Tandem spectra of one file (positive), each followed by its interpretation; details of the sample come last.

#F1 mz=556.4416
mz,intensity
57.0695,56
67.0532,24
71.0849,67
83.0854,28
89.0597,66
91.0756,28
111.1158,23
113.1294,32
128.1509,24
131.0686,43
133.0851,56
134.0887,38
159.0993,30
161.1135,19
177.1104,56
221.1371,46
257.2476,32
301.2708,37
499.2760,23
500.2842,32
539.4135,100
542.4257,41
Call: Ion C28H62NO9+, likely [M+NH4]+ of C28H58O9; structure open. Likely class: Organooxygen compounds. (p = 0.99). It comes off at 246 s.
Possible structures for C28H58O9 [M+NH4]+ (probability): Octaethylene glycol monododecyl ether, CCCCCCCCCCCCOCCOCCOCCOCCOCCOCCOCCOCCO: 50% | CCCCCCOCCOCCOCCOCCOCCOCCOCCOCCOCCCCCC: 4% | none of these: 46%
Peak formulas, by exact mass: m/z 539.4135 C28H59O9+ (NH3 lost) | m/z 257.2476 C16H33O2+ | m/z 221.1371 C10H21O5+ | m/z 133.0851 C6H13O3+ | m/z 111.1158 C8H15+ | m/z 91.0756 C4H11O2+ | m/z 89.0597 C4H9O2+ | m/z 83.0854 C6H11+ | m/z 71.0849 C5H11+ | m/z 67.0532 C5H7+ | m/z 57.0695 C4H9+

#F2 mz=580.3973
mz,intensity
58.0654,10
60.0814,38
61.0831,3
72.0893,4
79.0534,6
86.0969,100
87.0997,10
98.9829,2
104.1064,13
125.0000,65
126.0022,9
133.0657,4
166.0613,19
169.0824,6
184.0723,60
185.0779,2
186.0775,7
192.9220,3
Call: The ion is C29H59NO8P+. (p = 1.00). It comes off at 244 s.
Peak formulas, by exact mass: m/z 184.0723 C5H15NO4P+ | m/z 125.0000 C2H6O4P+ | m/z 104.1064 C5H14NO+ | m/z 86.0969 C5H12N+ | m/z 79.0534 C6H7+ | m/z 60.0814 C3H10N+ | m/z 58.0654 C3H8N+

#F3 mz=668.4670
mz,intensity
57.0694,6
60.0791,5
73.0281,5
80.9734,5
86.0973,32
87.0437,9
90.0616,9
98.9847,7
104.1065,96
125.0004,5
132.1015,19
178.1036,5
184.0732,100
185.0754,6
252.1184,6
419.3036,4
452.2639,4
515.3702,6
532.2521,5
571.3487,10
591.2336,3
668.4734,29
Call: Ion formula probably C37H67NO7P+. (p = 0.57). It comes off at 242 s.
Peak formulas, by exact mass: m/z 184.0732 C5H15NO4P+ | m/z 132.1015 C6H14NO2+ | m/z 125.0004 C2H6O4P+ | m/z 104.1065 C5H14NO+ | m/z 98.9847 H4O4P+ | m/z 87.0437 C4H7O2+ | m/z 86.0973 C5H12N+ | m/z 80.9734 H2O3P+ | m/z 73.0281 C3H5O2+ | m/z 57.0694 C4H9+

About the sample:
Organism: Tunicata
Instrument: 6545 Q-TOF LC/MS
Preparation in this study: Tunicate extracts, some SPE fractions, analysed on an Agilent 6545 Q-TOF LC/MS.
Material: tunicate
Method: Agilent 6545 Q-TOF LC/MS
Title: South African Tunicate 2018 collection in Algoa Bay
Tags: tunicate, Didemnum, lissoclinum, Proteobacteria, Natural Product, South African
